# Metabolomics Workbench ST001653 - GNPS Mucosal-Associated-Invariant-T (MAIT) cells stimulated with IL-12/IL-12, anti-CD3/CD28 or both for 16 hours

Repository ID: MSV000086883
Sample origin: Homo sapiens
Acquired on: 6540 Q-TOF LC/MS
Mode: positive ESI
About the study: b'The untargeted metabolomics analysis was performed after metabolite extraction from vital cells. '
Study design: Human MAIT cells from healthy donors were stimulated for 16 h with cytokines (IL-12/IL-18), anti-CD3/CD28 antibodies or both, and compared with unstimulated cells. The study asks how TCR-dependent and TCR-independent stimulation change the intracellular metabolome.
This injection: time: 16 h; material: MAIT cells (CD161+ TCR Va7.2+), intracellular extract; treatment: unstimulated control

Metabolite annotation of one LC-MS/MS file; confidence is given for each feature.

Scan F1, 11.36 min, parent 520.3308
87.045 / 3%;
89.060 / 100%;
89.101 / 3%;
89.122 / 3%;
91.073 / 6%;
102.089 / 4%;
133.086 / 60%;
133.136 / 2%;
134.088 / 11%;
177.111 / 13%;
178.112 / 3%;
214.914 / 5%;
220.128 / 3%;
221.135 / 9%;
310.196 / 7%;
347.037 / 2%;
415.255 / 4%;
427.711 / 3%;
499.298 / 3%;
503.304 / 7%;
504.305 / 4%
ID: Best structure, with high confidence: undecaethylene glycol, OCCOCCOCCOCCOCCOCCOCCOCCOCCOCCOCCO (C22H46O12, [M+NH4]+). Likely class: Organooxygen compounds. (p = 0.93).
Fragment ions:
  503.304 C22H47O12+ (NH3 lost)
  177.111 C8H17O4+ from *CCOCCOCCOCCO
  133.086 C6H13O3+ from *CCOCCOCCO
  89.060 C4H9O2+ from *CCOCCO
Possible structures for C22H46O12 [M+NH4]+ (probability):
  0.93 undecaethylene glycol, OCCOCCOCCOCCOCCOCCOCCOCCOCCOCCOCCO
  0.07 other

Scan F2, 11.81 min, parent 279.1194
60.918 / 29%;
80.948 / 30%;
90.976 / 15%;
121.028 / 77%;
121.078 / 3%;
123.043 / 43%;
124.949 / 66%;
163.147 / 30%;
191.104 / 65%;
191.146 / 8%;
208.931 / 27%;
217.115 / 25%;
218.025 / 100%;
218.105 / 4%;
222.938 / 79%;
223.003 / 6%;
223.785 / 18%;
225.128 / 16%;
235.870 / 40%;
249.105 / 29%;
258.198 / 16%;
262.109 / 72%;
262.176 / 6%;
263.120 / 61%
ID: No confident match or formula.

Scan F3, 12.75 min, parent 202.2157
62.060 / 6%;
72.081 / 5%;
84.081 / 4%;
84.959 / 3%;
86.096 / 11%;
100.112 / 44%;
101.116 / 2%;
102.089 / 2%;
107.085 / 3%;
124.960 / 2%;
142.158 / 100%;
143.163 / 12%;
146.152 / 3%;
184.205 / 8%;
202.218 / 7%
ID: Ion C12H28NO+, likely [M+H]+ of C12H27NO; structure open. Likely class: Organonitrogen compounds. (p = 0.94).
Fragment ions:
  202.218 C12H28NO+ precursor
  184.205 C12H26N+ (H2O lost)
  142.158 C9H20N+ (C3H8O lost)
  100.112 C6H14N+
  86.096 C5H12N+
  72.081 C4H10N+
  62.060 C2H8NO+
Possible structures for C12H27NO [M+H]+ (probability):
  0.11 4-(dibutylamino)butan-2-ol, CCCCN(CCCC)CCC(C)O (in silico)
  0.89 other

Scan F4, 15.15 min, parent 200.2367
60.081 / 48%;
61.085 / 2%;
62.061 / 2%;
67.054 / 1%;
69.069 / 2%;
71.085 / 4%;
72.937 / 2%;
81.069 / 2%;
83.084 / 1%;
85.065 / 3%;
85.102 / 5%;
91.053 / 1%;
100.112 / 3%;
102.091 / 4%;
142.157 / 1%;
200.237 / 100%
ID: Ion C13H30N+, likely [M]+ of C13H30N; structure open. Likely class: Organonitrogen compounds. (p = 0.96).
Fragment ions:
  200.237 C13H30N+ precursor
  100.112 C6H14N+
  85.102 C6H13+
  71.085 C5H11+
  60.081 C3H10N+
Possible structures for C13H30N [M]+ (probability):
  0.46 decyltrimethylammonium ion, CCCCCCCCCC[N+](C)(C)C
  0.54 other

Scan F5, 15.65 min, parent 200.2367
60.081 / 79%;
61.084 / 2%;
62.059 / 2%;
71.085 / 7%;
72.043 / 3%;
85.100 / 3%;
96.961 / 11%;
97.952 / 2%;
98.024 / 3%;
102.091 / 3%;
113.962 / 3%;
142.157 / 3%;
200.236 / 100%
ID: Ion C13H30N+, likely [M]+ of C13H30N; structure open. Likely class: Organonitrogen compounds. (p = 0.97).
Fragment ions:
  200.236 C13H30N+ precursor
  71.085 C5H11+
  60.081 C3H10N+
Possible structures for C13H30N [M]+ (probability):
  0.46 decyltrimethylammonium ion, CCCCCCCCCC[N+](C)(C)C
  0.54 other

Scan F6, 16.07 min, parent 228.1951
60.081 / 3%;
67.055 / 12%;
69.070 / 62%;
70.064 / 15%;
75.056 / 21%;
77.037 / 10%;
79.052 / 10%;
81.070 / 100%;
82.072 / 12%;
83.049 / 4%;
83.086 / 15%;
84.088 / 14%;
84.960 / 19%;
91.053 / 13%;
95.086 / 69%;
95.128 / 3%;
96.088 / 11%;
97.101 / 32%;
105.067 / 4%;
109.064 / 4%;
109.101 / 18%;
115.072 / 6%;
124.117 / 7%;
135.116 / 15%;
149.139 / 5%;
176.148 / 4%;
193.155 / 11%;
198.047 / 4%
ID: Ion formula C13H26NO2+; adduct and structure open. (p = 0.99).
Fragment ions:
  135.116 C10H15+ (C3H11NO2 lost)
  109.101 C8H13+
  97.101 C7H13+
  95.086 C7H11+
  83.086 C6H11+
  83.049 C5H7O+
  81.070 C6H9+
  69.070 C5H9+
  67.055 C5H7+

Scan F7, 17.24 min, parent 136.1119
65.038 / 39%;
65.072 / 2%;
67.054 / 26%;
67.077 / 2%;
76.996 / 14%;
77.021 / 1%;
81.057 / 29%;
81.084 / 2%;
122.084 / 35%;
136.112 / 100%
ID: Ion formula C9H14N+; adduct and structure open. (p = 0.92).
Fragment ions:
  136.112 C9H14N+ precursor
  67.054 C5H7+ (C4H7N lost)
  65.038 C5H5+ (C4H9N lost)

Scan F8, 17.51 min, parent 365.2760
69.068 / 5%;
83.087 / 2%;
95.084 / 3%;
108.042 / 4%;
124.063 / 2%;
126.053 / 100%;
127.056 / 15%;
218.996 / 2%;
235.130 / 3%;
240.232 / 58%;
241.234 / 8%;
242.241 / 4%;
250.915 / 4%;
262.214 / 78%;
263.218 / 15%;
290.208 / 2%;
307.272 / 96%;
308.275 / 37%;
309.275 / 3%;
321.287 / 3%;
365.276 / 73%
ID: Lauramidopropyl betaine, CCCCCCCCCCCC(=O)NCCC[N+](C)(C)CC(=O)[O-] or a close isomer (C19H38N2O3, [M+Na]+). Likely class: Carboxylic acids and derivatives. (p = 0.91).
Fragment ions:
  365.276 C19H38N2NaO3+ precursor
  307.272 C17H36N2NaO+ (C2H2O2 lost)
  262.214 C15H29NNaO+
  240.232 C15H30NO+
  126.053 C4H9NNaO2+
Possible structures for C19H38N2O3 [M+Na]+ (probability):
  0.91 Lauramidopropyl betaine, CCCCCCCCCCCC(=O)NCCC[N+](C)(C)CC(=O)[O-]
  0.09 other

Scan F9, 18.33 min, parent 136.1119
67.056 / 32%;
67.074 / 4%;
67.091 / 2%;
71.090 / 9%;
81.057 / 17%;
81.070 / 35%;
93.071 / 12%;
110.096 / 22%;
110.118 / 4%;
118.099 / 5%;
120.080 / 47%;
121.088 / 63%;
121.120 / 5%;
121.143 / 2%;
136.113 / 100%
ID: Ion formula C9H14N+; adduct and structure open. (p = 0.99).
Fragment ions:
  136.113 C9H14N+ precursor
  121.088 C8H11N+•
  120.080 C8H10N+ (CH4 lost)
  110.096 C7H12N+ (C2H2 lost)
  81.070 C6H9+ (C3H5N lost)

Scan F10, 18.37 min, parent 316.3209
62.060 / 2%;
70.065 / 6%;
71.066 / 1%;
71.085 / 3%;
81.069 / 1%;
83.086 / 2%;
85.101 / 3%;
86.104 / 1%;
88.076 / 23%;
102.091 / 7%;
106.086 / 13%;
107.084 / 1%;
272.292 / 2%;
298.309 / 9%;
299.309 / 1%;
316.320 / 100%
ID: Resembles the [M+H]+ spectrum of 2,2'-(Tetradecylimino)diethanol (CCCCCCCCCCCCCCN(CCO)CCO, m/z 302.3054); the precursor differs by +CH2. (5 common, 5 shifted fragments) So [M+H]+ of C19H41NO2. Most simply one more CH2 (methylated form or homolog), position undetermined. The link is tentative.
Fragment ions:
  316.320 C19H42NO2+ precursor
  298.309 C19H40NO+ (H2O lost)
  106.086 C4H12NO2+
  102.091 C5H12NO+
  88.076 C4H10NO+
  85.101 C6H13+
  83.086 C6H11+
  71.085 C5H11+
  70.065 C4H8N+
  62.060 C2H8NO+

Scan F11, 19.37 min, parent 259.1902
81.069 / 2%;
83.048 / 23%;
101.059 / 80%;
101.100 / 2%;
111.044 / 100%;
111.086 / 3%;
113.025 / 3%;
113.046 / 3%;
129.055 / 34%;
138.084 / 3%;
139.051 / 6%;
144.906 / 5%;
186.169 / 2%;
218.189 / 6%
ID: Ion C14H27O4+, likely [M+H]+ of C14H26O4; structure open. Likely class: Fatty Acyls. (p = 0.99).
Fragment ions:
  129.055 C6H9O3+
  111.044 C6H7O2+
  101.059 C5H9O2+
  83.048 C5H7O+
Possible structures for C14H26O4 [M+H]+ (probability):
  0.25 Diisobutyl adipate, CC(C)COC(=O)CCCCC(=O)OCC(C)C
  0.14 dibutyladipate, CCCCOC(=O)CCCCC(=O)OCCCC
  0.61 other

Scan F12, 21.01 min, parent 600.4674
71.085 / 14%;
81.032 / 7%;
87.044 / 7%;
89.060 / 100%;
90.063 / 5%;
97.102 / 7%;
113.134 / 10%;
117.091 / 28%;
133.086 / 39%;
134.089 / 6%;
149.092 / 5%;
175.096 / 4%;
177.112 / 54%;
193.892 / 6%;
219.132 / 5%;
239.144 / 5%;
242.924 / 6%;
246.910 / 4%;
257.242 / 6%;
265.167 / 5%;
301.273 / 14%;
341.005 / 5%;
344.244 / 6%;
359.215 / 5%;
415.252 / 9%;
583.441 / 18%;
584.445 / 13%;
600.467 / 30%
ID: Level 3: C30H62O10 | [M+NH4]+ | Polidocanol or isomer | CCCCCCCCCCCCOCCOCCOCCOCCOCCOCCOCCOCCOCCO Chain, branch and double-bond positions are not determined. Belongs to Organooxygen compounds.
Fragment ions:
  600.467 C30H66NO10+ precursor
  583.441 C30H63O10+ (NH3 lost)
  415.252 C18H39O10+
  301.273 C18H37O3+
  177.112 C8H17O4+
  175.096 C8H15O4+
  133.086 C6H13O3+
  117.091 C6H13O2+
  97.102 C7H13+
  89.060 C4H9O2+
  87.044 C4H7O2+
  71.085 C5H11+

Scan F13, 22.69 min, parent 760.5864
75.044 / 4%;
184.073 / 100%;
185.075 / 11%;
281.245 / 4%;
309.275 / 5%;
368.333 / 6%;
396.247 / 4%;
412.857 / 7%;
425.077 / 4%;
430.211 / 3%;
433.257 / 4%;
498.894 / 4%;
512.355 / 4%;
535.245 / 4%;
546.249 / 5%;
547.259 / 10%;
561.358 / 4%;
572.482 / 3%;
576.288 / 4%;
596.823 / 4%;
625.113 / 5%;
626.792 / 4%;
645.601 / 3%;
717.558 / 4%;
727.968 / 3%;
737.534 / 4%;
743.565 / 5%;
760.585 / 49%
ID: Fragments are those of a phosphatidylcholine. Mass fits PC 34:1, C42H82NO8P, as [M+H]+.
Fragment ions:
  760.585 C42H83NO8P+ precursor
  184.073 C5H15NO4P+
